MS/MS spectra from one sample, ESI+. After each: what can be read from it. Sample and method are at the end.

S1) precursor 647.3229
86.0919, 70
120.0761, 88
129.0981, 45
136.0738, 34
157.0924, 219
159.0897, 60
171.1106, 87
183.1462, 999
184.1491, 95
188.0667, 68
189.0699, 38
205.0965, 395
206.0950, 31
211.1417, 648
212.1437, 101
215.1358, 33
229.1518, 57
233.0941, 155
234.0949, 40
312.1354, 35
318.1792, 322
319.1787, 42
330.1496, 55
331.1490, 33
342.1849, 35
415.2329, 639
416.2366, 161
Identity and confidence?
C31H47N6O7S+; most likely C31H46N6O7S as [M+H]+. No structure assigned. Retention 4.1 min.
Peaks: 120.0761 = C3H10N3O2+; 188.0667 = C6H10N3O4+; 205.0965 = C11H13N2O2+

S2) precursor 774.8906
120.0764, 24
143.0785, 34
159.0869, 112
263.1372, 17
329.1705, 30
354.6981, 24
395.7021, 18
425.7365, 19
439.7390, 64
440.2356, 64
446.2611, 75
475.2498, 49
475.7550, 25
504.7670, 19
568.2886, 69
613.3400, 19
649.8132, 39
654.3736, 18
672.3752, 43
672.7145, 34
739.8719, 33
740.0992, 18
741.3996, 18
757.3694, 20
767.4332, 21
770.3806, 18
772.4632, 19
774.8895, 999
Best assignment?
Unknown. Retention 4.4 min.

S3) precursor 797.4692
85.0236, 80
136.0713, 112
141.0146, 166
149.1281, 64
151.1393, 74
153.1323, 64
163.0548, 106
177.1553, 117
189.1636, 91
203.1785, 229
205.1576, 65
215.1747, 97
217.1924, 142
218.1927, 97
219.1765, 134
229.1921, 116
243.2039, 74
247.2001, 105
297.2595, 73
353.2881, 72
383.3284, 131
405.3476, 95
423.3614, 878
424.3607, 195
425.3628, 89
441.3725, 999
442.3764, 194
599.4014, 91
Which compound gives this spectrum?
Ion formula C42H69O14+; adduct and structure open. Retention 5.5 min.
Peaks: 163.0548 = C13H7+; 189.1636 = C14H21+; 203.1785 = C15H23+; 205.1576 = C14H21O+; 297.2595 = C22H33+; 383.3284 = C27H43O+; 405.3476 = C30H45+; 423.3614 = C30H47O+; 441.3725 = C30H49O2+; 599.4014 = C29H59O12+
Ranked candidates for C42H68O14 [M+H]+: Soyasaponin III, CC1(C)CC(O)C2(C)CCC3(C)C(=CCC4C5(C)CCC(OC6OC(C(=O)O)C(O)C(O)C6OC6OC(CO)C(O)C(O)C6O)C(C)(CO)C5CCC43C)C2C1: 0.19; CC1(C)CCC2(CO)C(O)CC3(C)C(=CCC4C5(C)CCC(OC6OC(C(=O)O)C(O)C(OC7OC(CO)C(O)C(O)C7O)C6O)C(C)(C)C5CCC43C)C2C1: 0.07; none of these: 0.74

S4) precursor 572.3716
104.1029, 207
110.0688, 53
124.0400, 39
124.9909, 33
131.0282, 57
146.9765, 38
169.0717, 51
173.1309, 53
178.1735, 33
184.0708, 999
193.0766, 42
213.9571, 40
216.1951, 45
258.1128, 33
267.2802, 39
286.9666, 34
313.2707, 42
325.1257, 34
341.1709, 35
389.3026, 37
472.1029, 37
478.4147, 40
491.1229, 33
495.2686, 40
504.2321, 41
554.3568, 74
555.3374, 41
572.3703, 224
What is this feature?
Ion formula C30H55NO7P+; adduct and structure open. Class: Glycerophospholipids. Retention 7.0 min.
Peaks: 173.1309 = C13H17+; 216.1951 = C12H26NO2+; 313.2707 = C19H37O3+; 554.3568 = C30H53NO6P+ (H2O lost); 572.3703 = precursor

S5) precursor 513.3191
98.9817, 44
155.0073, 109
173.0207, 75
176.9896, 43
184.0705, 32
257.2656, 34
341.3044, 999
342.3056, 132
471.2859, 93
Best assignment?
[M+H]+ of LPG 18:0, C24H49O9P. Retention 7.7 min.
Peaks: 173.0207 = C3H10O6P+; 341.3044 = C21H41O3+

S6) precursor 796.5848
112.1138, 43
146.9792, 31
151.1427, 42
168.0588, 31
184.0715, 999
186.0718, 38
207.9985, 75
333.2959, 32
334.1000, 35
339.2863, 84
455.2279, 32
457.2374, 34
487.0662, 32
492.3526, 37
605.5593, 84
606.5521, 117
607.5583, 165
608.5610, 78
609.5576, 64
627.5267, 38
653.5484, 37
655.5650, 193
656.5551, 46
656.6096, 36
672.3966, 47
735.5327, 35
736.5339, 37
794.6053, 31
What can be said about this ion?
Ion formula C45H83NO8P+; adduct and structure open. Retention 7.8 min.
Peaks: 207.9985 = C5H7NO6P+; 339.2863 = C21H39O3+; 606.5521 = C35H77NO4P+; 609.5576 = C42H73O2+; 655.5650 = C43H75O4+

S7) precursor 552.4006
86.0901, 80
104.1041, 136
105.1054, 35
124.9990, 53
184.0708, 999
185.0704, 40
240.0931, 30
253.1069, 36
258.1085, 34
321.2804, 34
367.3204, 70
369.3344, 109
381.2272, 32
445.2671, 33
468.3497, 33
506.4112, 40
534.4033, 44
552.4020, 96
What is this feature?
Ion formula C28H59NO7P+; adduct and structure open. Class: Glycerophospholipids. Retention 8.1 min.
Peaks: 124.9990 = C2H6O4P+; 367.3204 = C23H43O3+; 369.3344 = C23H45O3+; 552.4020 = precursor

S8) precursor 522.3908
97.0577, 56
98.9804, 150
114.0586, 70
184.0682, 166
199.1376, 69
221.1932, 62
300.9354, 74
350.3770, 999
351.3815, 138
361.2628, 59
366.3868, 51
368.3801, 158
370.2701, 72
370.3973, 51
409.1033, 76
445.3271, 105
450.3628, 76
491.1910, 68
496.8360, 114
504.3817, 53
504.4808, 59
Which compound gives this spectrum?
Ion formula C27H57NO6P+; adduct and structure open. Retention 9.2 min.
Peaks: 350.3770 = C24H48N+; 370.2701 = C17H41NO5P+; 504.3817 = C27H55NO5P+ (H2O lost)

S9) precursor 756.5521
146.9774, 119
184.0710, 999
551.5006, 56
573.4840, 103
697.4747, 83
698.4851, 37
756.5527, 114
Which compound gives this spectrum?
Ion formula C42H79NO8P+; adduct and structure open. Class: Glycerophospholipids. Retention 13.2 min.
Peaks: 551.5006 = C35H67O4+; 573.4840 = C37H65O4+; 697.4747 = C39H70O8P+ (C3H9N lost); 756.5527 = precursor

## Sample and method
Species: Homo sapiens
Acquired on: maXis
Material: sputum
Clinical group: cystic fibrosis
Extract: ethyl acetate and methanol
Method: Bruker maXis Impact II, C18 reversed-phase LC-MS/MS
Study: Longitudinal CF Sputum Samples
MassIVE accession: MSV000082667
